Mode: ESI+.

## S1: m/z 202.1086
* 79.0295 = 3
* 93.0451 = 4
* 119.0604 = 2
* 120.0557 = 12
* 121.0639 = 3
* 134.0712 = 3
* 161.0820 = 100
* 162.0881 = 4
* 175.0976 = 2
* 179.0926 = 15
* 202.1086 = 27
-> Composition C10H12N5+; not identified further. (p = 0.99). tR 670 s.
Assigned peaks: 120.0557 C6H6N3+ loss of C4H6N2 | 161.0820 C8H9N4+ loss of C2H3N | 202.1086 C10H12N5+ (precursor)

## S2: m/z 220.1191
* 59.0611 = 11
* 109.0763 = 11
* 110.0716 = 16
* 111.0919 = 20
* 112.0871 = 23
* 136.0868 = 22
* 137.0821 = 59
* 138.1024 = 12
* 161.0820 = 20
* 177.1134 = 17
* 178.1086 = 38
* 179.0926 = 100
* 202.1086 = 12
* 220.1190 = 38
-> Ion formula probably C10H14N5O+. (p = 0.69). tR 663 s.
Assigned peaks: 59.0611 C2H7N2+ | 109.0763 C6H9N2+ | 110.0716 C5H8N3+ | 111.0919 C6H11N2+ | 112.0871 C5H10N3+ | 136.0868 C7H10N3+ loss of C3H4N2O | 137.0821 C6H9N4+ loss of C4H5NO | 138.1024 C7H12N3+ loss of C3H2N2O | 161.0820 C8H9N4+ loss of C2H5NO | 178.1086 C8H12N5+ loss of C2H2O | 179.0926 C8H11N4O+ loss of C2H3N | 202.1086 C10H12N5+ loss of H2O | 220.1190 C10H14N5O+ (precursor)

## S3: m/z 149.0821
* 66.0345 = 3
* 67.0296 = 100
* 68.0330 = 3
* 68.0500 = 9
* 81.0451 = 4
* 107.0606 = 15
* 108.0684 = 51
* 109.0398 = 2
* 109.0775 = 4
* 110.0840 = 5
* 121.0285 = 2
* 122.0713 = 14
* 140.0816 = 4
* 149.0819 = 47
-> Composition C7H9N4+; not identified further. (p = 1.00). tR 679 s.
Assigned peaks: 67.0296 C3H3N2+ loss of C4H6N2 | 68.0500 C4H6N+ loss of C3H3N3 | 107.0606 C6H7N2+ loss of CH2N2 | 108.0684 C6H8N2+• | 122.0713 C6H8N3+ loss of HCN | 149.0819 C7H9N4+ (precursor)

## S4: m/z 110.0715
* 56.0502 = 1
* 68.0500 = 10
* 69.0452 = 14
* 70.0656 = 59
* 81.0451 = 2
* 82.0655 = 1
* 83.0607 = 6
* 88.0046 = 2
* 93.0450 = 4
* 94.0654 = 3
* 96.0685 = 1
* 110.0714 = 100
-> Ion formula probably C5H8N3+. (p = 0.89). tR 675 s.
Assigned peaks: 68.0500 C4H6N+ loss of CH2N2 | 69.0452 C3H5N2+ loss of C2H3N | 70.0656 C4H8N+ loss of CN2 | 83.0607 C4H7N2+ loss of HCN | 93.0450 C5H5N2+ loss of NH3 | 110.0714 C5H8N3+ (precursor)

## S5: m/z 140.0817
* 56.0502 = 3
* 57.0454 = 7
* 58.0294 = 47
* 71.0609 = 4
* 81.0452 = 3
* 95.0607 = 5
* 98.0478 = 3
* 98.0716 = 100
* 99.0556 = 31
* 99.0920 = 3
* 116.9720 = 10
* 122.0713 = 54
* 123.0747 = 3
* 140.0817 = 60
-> Composition C6H10N3O+; not identified further. (p = 0.99). tR 678 s.
Assigned peaks: 57.0454 C2H5N2+ loss of C4H5NO | 58.0294 C2H4NO+ loss of C4H6N2 | 95.0607 C5H7N2+ loss of CH3NO | 98.0716 C4H8N3+ loss of C2H2O | 99.0556 C4H7N2O+ loss of C2H3N | 122.0713 C6H8N3+ loss of H2O | 140.0817 C6H10N3O+ (precursor)

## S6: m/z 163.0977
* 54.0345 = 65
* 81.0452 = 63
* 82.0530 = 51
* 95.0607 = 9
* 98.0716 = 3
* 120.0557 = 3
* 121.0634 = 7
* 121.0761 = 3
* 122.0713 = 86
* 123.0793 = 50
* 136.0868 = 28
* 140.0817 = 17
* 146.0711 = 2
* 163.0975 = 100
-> Composition C8H11N4+; not identified further. (p = 1.00). tR 668 s.
Assigned peaks: 54.0345 C3H4N+ | 81.0452 C4H5N2+ loss of C4H6N2 | 95.0607 C5H7N2+ loss of C3H4N2 | 121.0761 C7H9N2+ loss of CH2N2 | 122.0713 C6H8N3+ loss of C2H3N | 123.0793 C6H9N3+• | 136.0868 C7H10N3+ loss of HCN | 163.0975 C8H11N4+ (precursor)

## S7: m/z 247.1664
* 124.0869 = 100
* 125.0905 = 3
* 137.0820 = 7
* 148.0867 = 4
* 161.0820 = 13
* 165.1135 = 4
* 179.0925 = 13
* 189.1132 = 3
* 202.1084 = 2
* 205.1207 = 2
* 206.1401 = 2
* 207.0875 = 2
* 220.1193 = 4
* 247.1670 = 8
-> Composition C12H19N6+; not identified further. (p = 0.97). tR 671 s.
Assigned peaks: 124.0869 C6H10N3+ | 137.0820 C6H9N4+ | 148.0867 C8H10N3+ loss of C4H9N3 | 161.0820 C8H9N4+ loss of C4H10N2 | 247.1670 C12H19N6+ (precursor)

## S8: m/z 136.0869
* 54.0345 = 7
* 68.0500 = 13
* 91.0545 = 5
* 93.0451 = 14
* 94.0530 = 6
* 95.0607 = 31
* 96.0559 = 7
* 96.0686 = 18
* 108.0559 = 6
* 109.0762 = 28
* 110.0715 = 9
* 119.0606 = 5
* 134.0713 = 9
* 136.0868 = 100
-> Composition C7H10N3+; not identified further. (p = 0.94). tR 664 s.
Assigned peaks: 54.0345 C3H4N+ loss of C4H6N2 | 68.0500 C4H6N+ loss of C3H4N2 | 93.0451 C5H5N2+ loss of C2H5N | 94.0530 C5H6N2+• | 95.0607 C5H7N2+ loss of C2H3N | 96.0559 C4H6N3+ loss of C3H4 | 108.0559 C5H6N3+ loss of C2H4 | 109.0762 C6H9N2+ loss of HCN | 110.0715 C5H8N3+ loss of C2H2 | 119.0606 C7H7N2+ loss of NH3 | 136.0868 C7H10N3+ (precursor)

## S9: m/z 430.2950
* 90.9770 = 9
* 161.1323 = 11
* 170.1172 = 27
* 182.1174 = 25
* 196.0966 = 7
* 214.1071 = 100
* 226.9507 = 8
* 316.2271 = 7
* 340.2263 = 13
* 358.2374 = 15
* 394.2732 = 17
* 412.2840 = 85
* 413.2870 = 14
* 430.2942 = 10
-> [M+H]+ of C26H39NO4; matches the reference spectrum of CCC(C)c1c(O)c(C(=O)C2C3C(C)CC(C)CC3C=CC2C2(C)OC2C)c(O)n1C. tR 666 s.
Assigned peaks: 161.1323 C12H17+ | 170.1172 C9H16NO2+ (piece *c1c(O)c(C(C)CC)n(C)c1O) | 182.1174 C10H16NO2+ | 196.0966 C10H14NO3+ (piece *C(=O)c1c(O)c(C(C)CC)n(C)c1O) | 214.1071 C10H16NO4+ | 316.2271 C20H30NO2+ | 340.2263 C22H30NO2+ loss of C4H10O2 | 358.2374 C22H32NO3+ (piece *C1C=CC2CC(C)CC(C)C2C1C(=O)c1c(O)c(C(C)CC)n(C)c1O) | 394.2732 C26H36NO2+ loss of 2 H2O | 412.2840 C26H38NO3+ loss of H2O | 430.2942 C26H40NO4+ (precursor)

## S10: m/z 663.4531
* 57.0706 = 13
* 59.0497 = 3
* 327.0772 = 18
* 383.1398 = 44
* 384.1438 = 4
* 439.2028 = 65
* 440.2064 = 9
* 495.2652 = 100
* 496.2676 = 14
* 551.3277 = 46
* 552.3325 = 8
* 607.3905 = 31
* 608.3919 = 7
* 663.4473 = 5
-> Level 2: Tris(2,4-di-tert-butylphenyl)phosphate | C42H63O4P | [M+H]+ | CC(C)(C)c1ccc(OP(=O)(Oc2ccc(C(C)(C)C)cc2C(C)(C)C)Oc2ccc(C(C)(C)C)cc2C(C)(C)C)c(C(C)(C)C)c1 Stereochemistry is not determined. tR 678 s.
Assigned peaks: 327.0772 C18H16O4P+ | 383.1398 C22H24O4P+ | 439.2028 C26H32O4P+ | 495.2652 C30H40O4P+ | 551.3277 C34H48O4P+ | 607.3905 C38H56O4P+ loss of C4H8 | 663.4473 C42H64O4P+ (precursor)

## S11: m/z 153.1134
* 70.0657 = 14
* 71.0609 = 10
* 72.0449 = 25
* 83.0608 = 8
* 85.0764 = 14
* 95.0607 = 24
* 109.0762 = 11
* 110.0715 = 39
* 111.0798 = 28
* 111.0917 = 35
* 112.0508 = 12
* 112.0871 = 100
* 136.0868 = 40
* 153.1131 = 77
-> Composition C7H13N4+; not identified further. (p = 1.00). tR 671 s.
Assigned peaks: 70.0657 C4H8N+ loss of C3H5N3 | 71.0609 C3H7N2+ loss of C4H6N2 | 83.0608 C4H7N2+ loss of C3H6N2 | 85.0764 C4H9N2+ loss of C3H4N2 | 95.0607 C5H7N2+ loss of C2H6N2 | 109.0762 C6H9N2+ loss of CH4N2 | 110.0715 C5H8N3+ loss of C2H5N | 111.0917 C6H11N2+ loss of CH2N2 | 112.0871 C5H10N3+ loss of C2H3N | 136.0868 C7H10N3+ loss of NH3 | 153.1131 C7H13N4+ (precursor)

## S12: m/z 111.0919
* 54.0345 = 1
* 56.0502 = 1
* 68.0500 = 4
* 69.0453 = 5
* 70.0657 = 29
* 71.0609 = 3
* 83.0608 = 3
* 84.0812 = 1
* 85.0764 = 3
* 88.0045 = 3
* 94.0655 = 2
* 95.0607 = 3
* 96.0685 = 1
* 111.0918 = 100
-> Composition C6H11N2+; not identified further. (p = 1.00). tR 662 s.
Assigned peaks: 68.0500 C4H6N+ loss of C2H5N | 69.0453 C3H5N2+ loss of C3H6 | 70.0657 C4H8N+ loss of C2H3N | 71.0609 C3H7N2+ loss of C3H4 | 83.0608 C4H7N2+ loss of C2H4 | 85.0764 C4H9N2+ loss of C2H2 | 94.0655 C6H8N+ loss of NH3 | 95.0607 C5H7N2+ loss of CH4 | 111.0918 C6H11N2+ (precursor)

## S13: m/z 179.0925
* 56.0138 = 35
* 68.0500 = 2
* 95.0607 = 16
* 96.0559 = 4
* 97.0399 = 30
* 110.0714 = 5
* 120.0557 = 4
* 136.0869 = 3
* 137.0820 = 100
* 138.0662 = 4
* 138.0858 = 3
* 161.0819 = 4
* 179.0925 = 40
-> Ion formula probably C8H11N4O+. (p = 0.80). tR 679 s.
Assigned peaks: 56.0138 C2H2NO+ | 95.0607 C5H7N2+ loss of C3H4N2O | 97.0399 C4H5N2O+ loss of C4H6N2 | 110.0714 C5H8N3+ loss of C3H3NO | 137.0820 C6H9N4+ loss of C2H2O | 138.0662 C6H8N3O+ loss of C2H3N | 179.0925 C8H11N4O+ (precursor)

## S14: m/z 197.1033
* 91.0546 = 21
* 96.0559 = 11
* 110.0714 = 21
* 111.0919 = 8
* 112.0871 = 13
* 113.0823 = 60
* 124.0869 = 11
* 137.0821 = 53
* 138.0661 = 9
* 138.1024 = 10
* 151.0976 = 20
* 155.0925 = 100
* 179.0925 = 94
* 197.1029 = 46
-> Likely formula C8H12N4O2 ([M+H]+, ion C8H13N4O2+). (p = 0.90). tR 666 s.
Assigned peaks: 96.0559 C4H6N3+ | 110.0714 C5H8N3+ loss of C3H5NO2 | 111.0919 C6H11N2+ loss of C2H2N2O2 | 112.0871 C5H10N3+ loss of C3H3NO2 | 113.0823 C4H9N4+ loss of C4H4O2 | 124.0869 C6H10N3+ loss of C2H3NO2 | 137.0821 C6H9N4+ loss of C2H4O2 | 138.0661 C6H8N3O+ loss of C2H5NO | 138.1024 C7H12N3+ loss of CHNO2 | 151.0976 C7H11N4+ loss of CH2O2 | 155.0925 C6H11N4O+ loss of C2H2O | 179.0925 C8H11N4O+ loss of H2O | 197.1029 C8H13N4O2+ (precursor)

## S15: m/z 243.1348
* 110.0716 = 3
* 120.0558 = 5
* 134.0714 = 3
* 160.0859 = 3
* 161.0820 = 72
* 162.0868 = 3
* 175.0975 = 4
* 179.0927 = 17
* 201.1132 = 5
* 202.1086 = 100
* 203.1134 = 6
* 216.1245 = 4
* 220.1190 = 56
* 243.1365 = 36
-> Composition C12H15N6+; not identified further. This ion alone may not settle the call. (p = 0.97). tR 661 s.
Assigned peaks: 120.0558 C6H6N3+ | 161.0820 C8H9N4+ loss of C4H6N2 | 201.1132 C11H13N4+ loss of CH2N2 | 202.1086 C10H12N5+ loss of C2H3N | 243.1365 C12H15N6+ (precursor)

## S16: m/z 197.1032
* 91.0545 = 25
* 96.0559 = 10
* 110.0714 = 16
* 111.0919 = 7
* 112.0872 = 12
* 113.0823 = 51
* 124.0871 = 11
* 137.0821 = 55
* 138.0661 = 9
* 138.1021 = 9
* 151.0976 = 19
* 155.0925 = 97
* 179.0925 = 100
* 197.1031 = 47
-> Likely formula C8H12N4O2 ([M+H]+, ion C8H13N4O2+). (p = 0.90). tR 677 s.
Assigned peaks: 96.0559 C4H6N3+ | 110.0714 C5H8N3+ loss of C3H5NO2 | 111.0919 C6H11N2+ loss of C2H2N2O2 | 112.0872 C5H10N3+ loss of C3H3NO2 | 113.0823 C4H9N4+ loss of C4H4O2 | 124.0871 C6H10N3+ loss of C2H3NO2 | 137.0821 C6H9N4+ loss of C2H4O2 | 138.0661 C6H8N3O+ loss of C2H5NO | 138.1021 C7H12N3+ loss of CHNO2 | 151.0976 C7H11N4+ loss of CH2O2 | 155.0925 C6H11N4O+ loss of C2H2O | 179.0925 C8H11N4O+ loss of H2O | 197.1031 C8H13N4O2+ (precursor)

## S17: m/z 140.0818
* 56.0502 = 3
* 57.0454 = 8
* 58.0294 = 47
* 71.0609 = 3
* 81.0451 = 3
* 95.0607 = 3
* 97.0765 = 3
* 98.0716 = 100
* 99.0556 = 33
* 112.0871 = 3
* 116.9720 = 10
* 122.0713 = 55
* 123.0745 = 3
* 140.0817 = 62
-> Composition C6H10N3O+; not identified further. (p = 0.99). tR 668 s.
Assigned peaks: 57.0454 C2H5N2+ loss of C4H5NO | 58.0294 C2H4NO+ loss of C4H6N2 | 98.0716 C4H8N3+ loss of C2H2O | 99.0556 C4H7N2O+ loss of C2H3N | 122.0713 C6H8N3+ loss of H2O | 140.0817 C6H10N3O+ (precursor)

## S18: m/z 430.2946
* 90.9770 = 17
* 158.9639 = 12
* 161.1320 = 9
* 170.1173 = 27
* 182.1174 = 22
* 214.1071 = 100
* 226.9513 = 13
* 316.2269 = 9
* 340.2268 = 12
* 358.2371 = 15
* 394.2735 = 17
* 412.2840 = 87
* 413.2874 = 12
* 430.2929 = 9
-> [M+H]+ of C26H39NO4; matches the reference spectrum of CCC(C)c1c(O)c(C(=O)C2C3C(C)CC(C)CC3C=CC2C2(C)OC2C)c(O)n1C. tR 677 s.
Assigned peaks: 161.1320 C12H17+ | 170.1173 C9H16NO2+ (piece *c1c(O)c(C(C)CC)n(C)c1O) | 182.1174 C10H16NO2+ | 214.1071 C10H16NO4+ | 316.2269 C20H30NO2+ | 340.2268 C22H30NO2+ loss of C4H10O2 | 358.2371 C22H32NO3+ (piece *C1C=CC2CC(C)CC(C)C2C1C(=O)c1c(O)c(C(C)CC)n(C)c1O) | 394.2735 C26H36NO2+ loss of 2 H2O | 412.2840 C26H38NO3+ loss of H2O | 430.2929 C26H40NO4+ (precursor)

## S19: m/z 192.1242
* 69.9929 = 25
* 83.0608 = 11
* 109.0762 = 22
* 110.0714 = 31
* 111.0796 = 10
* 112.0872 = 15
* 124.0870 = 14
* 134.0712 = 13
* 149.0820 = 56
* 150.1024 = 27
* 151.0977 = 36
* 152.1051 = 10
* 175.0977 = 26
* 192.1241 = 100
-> Composition C9H14N5+; not identified further. (p = 0.98). tR 660 s.
Assigned peaks: 83.0608 C4H7N2+ | 109.0762 C6H9N2+ loss of C3H5N3 | 110.0714 C5H8N3+ loss of C4H6N2 | 112.0872 C5H10N3+ loss of C4H4N2 | 124.0870 C6H10N3+ loss of C3H4N2 | 134.0712 C7H8N3+ loss of C2H6N2 | 149.0820 C7H9N4+ loss of C2H5N | 150.1024 C8H12N3+ loss of CH2N2 | 151.0977 C7H11N4+ loss of C2H3N | 152.1051 C7H12N4+• | 175.0977 C9H11N4+ loss of NH3 | 192.1241 C9H14N5+ (precursor)

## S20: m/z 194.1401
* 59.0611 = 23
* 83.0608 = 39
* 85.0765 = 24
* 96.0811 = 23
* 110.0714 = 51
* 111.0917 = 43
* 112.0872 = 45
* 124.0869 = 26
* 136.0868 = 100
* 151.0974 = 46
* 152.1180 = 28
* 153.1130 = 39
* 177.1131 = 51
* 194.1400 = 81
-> Composition C9H16N5+; not identified further. (p = 0.93). tR 676 s.
Assigned peaks: 59.0611 C2H7N2+ | 83.0608 C4H7N2+ | 85.0765 C4H9N2+ | 96.0811 C6H10N+ loss of C3H6N4 | 110.0714 C5H8N3+ loss of C4H8N2 | 111.0917 C6H11N2+ loss of C3H5N3 | 112.0872 C5H10N3+ loss of C4H6N2 | 124.0869 C6H10N3+ loss of C3H6N2 | 136.0868 C7H10N3+ loss of C2H6N2 | 151.0974 C7H11N4+ loss of C2H5N | 152.1180 C8H14N3+ loss of CH2N2 | 153.1130 C7H13N4+ loss of C2H3N | 194.1400 C9H16N5+ (precursor)

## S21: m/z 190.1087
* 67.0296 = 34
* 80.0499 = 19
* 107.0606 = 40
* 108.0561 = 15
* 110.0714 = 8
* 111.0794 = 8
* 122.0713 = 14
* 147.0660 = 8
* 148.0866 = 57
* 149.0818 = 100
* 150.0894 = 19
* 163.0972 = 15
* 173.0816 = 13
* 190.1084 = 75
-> Composition C9H12N5+; not identified further. (p = 0.99). tR 665 s.
Assigned peaks: 67.0296 C3H3N2+ | 80.0499 C5H6N+ | 107.0606 C6H7N2+ loss of C3H5N3 | 108.0561 C5H6N3+ loss of C4H6N2 | 110.0714 C5H8N3+ loss of C4H4N2 | 122.0713 C6H8N3+ loss of C3H4N2 | 147.0660 C7H7N4+ loss of C2H5N | 148.0866 C8H10N3+ loss of CH2N2 | 149.0818 C7H9N4+ loss of C2H3N | 150.0894 C7H10N4+• | 163.0972 C8H11N4+ loss of HCN | 173.0816 C9H9N4+ loss of NH3 | 190.1084 C9H12N5+ (precursor)

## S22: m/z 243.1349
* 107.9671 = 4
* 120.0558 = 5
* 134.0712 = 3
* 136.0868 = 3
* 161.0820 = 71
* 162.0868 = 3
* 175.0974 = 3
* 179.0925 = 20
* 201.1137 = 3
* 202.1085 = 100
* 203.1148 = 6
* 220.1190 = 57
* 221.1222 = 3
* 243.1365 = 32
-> Composition C12H15N6+; not identified further. This ion alone may not settle the call. (p = 0.97). tR 672 s.
Assigned peaks: 120.0558 C6H6N3+ | 161.0820 C8H9N4+ loss of C4H6N2 | 202.1085 C10H12N5+ loss of C2H3N | 243.1365 C12H15N6+ (precursor)

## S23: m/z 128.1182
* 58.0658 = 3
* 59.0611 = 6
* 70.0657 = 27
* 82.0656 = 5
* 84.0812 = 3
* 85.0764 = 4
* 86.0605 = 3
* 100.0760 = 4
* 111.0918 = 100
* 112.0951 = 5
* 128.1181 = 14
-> Composition C6H14N3+; not identified further. (p = 1.00). tR 664 s.
Structure candidates for C6H13N3 [M+H]+, most likely first: (2-methyl-1,4,5,6-tetrahydropyrimidin-6-yl)methanamine, CC1=NCCC(CN)N1: 0.12 | 3-(3-aminopropylamino)propanenitrile, N#CCCNCCCN: 0.06 | none of these: 0.82
Assigned peaks: 59.0611 C2H7N2+ loss of C4H7N | 70.0657 C4H8N+ loss of C2H6N2 | 82.0656 C5H8N+ loss of CH6N2 | 85.0764 C4H9N2+ loss of C2H5N | 111.0918 C6H11N2+ loss of NH3 | 128.1181 C6H14N3+ (precursor)

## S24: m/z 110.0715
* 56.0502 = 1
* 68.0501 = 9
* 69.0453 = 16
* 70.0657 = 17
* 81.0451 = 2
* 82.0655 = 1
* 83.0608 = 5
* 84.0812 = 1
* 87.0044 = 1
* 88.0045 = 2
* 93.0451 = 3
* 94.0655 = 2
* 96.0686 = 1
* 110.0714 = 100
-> Composition C5H8N3+; not identified further. Possibly formed in the source. (p = 1.00). tR 665 s.
Assigned peaks: 56.0502 C3H6N+ loss of C2H2N2 | 68.0501 C4H6N+ loss of CH2N2 | 69.0453 C3H5N2+ loss of C2H3N | 70.0657 C4H8N+ loss of CN2 | 81.0451 C4H5N2+ loss of CH3N | 83.0608 C4H7N2+ loss of HCN | 93.0451 C5H5N2+ loss of NH3 | 110.0714 C5H8N3+ (precursor)

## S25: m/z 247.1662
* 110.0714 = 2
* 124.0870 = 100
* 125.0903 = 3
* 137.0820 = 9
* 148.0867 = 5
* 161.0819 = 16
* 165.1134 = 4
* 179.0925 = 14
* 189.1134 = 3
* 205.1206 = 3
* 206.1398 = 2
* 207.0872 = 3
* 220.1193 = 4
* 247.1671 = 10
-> Composition C12H19N6+; not identified further. (p = 0.97). tR 660 s.
Assigned peaks: 124.0870 C6H10N3+ | 137.0820 C6H9N4+ | 148.0867 C8H10N3+ loss of C4H9N3 | 161.0819 C8H9N4+ loss of C4H10N2 | 247.1671 C12H19N6+ (precursor)

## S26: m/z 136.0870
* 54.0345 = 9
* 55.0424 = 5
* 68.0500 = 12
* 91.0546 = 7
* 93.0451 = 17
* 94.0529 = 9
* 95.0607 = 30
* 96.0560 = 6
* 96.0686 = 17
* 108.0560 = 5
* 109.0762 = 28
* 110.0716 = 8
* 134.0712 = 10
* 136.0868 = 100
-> Composition C7H10N3+; not identified further. (p = 0.94) Possibly an in-source product of S20. tR 675 s.
Assigned peaks: 54.0345 C3H4N+ loss of C4H6N2 | 68.0500 C4H6N+ loss of C3H4N2 | 93.0451 C5H5N2+ loss of C2H5N | 94.0529 C5H6N2+• | 95.0607 C5H7N2+ loss of C2H3N | 96.0560 C4H6N3+ loss of C3H4 | 108.0560 C5H6N3+ loss of C2H4 | 109.0762 C6H9N2+ loss of HCN | 110.0716 C5H8N3+ loss of C2H2 | 136.0868 C7H10N3+ (precursor)

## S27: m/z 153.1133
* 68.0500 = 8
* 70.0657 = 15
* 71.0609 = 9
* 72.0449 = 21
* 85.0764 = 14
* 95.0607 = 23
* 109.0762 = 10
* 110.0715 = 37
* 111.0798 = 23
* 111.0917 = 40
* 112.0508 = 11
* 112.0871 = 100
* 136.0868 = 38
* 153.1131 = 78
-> Composition C7H13N4+; not identified further. (p = 1.00). tR 660 s.
Assigned peaks: 68.0500 C4H6N+ loss of C3H7N3 | 70.0657 C4H8N+ loss of C3H5N3 | 71.0609 C3H7N2+ loss of C4H6N2 | 85.0764 C4H9N2+ loss of C3H4N2 | 95.0607 C5H7N2+ loss of C2H6N2 | 109.0762 C6H9N2+ loss of CH4N2 | 110.0715 C5H8N3+ loss of C2H5N | 111.0917 C6H11N2+ loss of CH2N2 | 112.0871 C5H10N3+ loss of C2H3N | 136.0868 C7H10N3+ loss of NH3 | 153.1131 C7H13N4+ (precursor)

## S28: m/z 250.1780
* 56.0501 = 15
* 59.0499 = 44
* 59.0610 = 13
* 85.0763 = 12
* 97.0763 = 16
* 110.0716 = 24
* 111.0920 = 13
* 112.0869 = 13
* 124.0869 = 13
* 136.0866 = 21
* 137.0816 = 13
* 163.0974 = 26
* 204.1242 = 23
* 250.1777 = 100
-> Composition C13H25NNaO2+; not identified further. This ion alone may not settle the call. (p = 0.95). tR 674 s.
Assigned peaks: 56.0501 C3H6N+ | 59.0499 C3H7O+ | 250.1777 C13H25NNaO2+ (precursor)

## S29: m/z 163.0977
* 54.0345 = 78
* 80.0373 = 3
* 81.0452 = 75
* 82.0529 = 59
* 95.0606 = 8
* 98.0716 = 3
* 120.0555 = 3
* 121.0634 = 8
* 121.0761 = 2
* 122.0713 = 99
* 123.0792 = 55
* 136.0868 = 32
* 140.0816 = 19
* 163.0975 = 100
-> Composition C8H11N4+; not identified further. (p = 1.00). tR 679 s.
Assigned peaks: 54.0345 C3H4N+ | 81.0452 C4H5N2+ loss of C4H6N2 | 95.0606 C5H7N2+ loss of C3H4N2 | 122.0713 C6H8N3+ loss of C2H3N | 123.0792 C6H9N3+• | 136.0868 C7H10N3+ loss of HCN | 163.0975 C8H11N4+ (precursor)

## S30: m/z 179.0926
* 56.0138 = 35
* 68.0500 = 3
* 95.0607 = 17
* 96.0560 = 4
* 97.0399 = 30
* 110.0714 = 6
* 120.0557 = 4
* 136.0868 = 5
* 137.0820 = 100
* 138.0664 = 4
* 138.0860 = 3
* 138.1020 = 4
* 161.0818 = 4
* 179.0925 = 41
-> Ion formula probably C8H11N4O+. (p = 0.80). tR 669 s.
Assigned peaks: 56.0138 C2H2NO+ | 95.0607 C5H7N2+ loss of C3H4N2O | 97.0399 C4H5N2O+ loss of C4H6N2 | 110.0714 C5H8N3+ loss of C3H3NO | 120.0557 C6H6N3+ loss of C2H5NO | 136.0868 C7H10N3+ loss of HNCO | 137.0820 C6H9N4+ loss of C2H2O | 138.0664 C6H8N3O+ loss of C2H3N | 161.0818 C8H9N4+ loss of H2O | 179.0925 C8H11N4O+ (precursor)

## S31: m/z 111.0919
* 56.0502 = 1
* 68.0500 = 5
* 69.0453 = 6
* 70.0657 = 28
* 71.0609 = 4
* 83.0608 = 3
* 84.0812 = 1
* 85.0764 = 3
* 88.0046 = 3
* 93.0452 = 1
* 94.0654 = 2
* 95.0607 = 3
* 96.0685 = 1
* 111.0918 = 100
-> Composition C6H11N2+; not identified further. (p = 1.00). tR 674 s.
Assigned peaks: 56.0502 C3H6N+ loss of C3H5N | 68.0500 C4H6N+ loss of C2H5N | 69.0453 C3H5N2+ loss of C3H6 | 70.0657 C4H8N+ loss of C2H3N | 71.0609 C3H7N2+ loss of C3H4 | 83.0608 C4H7N2+ loss of C2H4 | 84.0812 C5H10N+ loss of HCN | 85.0764 C4H9N2+ loss of C2H2 | 94.0654 C6H8N+ loss of NH3 | 95.0607 C5H7N2+ loss of CH4 | 111.0918 C6H11N2+ (precursor)

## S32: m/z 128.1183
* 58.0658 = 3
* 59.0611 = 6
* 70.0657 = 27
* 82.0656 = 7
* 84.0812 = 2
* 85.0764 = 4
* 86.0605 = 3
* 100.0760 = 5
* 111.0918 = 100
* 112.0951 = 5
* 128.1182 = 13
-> Composition C6H14N3+; not identified further. (p = 1.00). tR 674 s.
Structure candidates for C6H13N3 [M+H]+, most likely first: (2-methyl-1,4,5,6-tetrahydropyrimidin-6-yl)methanamine, CC1=NCCC(CN)N1: 0.12 | 3-(3-aminopropylamino)propanenitrile, N#CCCNCCCN: 0.06 | none of these: 0.82
Assigned peaks: 59.0611 C2H7N2+ loss of C4H7N | 70.0657 C4H8N+ loss of C2H6N2 | 82.0656 C5H8N+ loss of CH6N2 | 85.0764 C4H9N2+ loss of C2H5N | 111.0918 C6H11N2+ loss of NH3 | 128.1182 C6H14N3+ (precursor)

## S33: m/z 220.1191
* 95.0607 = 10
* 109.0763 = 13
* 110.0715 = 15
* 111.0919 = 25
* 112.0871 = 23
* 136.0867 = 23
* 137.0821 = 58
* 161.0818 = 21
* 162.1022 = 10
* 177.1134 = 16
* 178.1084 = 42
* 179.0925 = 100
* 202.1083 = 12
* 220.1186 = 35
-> Ion formula probably C10H14N5O+. (p = 0.88). tR 673 s.
Assigned peaks: 95.0607 C5H7N2+ | 109.0763 C6H9N2+ | 110.0715 C5H8N3+ | 111.0919 C6H11N2+ | 112.0871 C5H10N3+ | 136.0867 C7H10N3+ loss of C3H4N2O | 137.0821 C6H9N4+ loss of C4H5NO | 161.0818 C8H9N4+ loss of C2H5NO | 162.1022 C9H12N3+ loss of CH2N2O | 178.1084 C8H12N5+ loss of C2H2O | 179.0925 C8H11N4O+ loss of C2H3N | 202.1083 C10H12N5+ loss of H2O | 220.1186 C10H14N5O+ (precursor)

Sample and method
Instrument: Q Exactive
Study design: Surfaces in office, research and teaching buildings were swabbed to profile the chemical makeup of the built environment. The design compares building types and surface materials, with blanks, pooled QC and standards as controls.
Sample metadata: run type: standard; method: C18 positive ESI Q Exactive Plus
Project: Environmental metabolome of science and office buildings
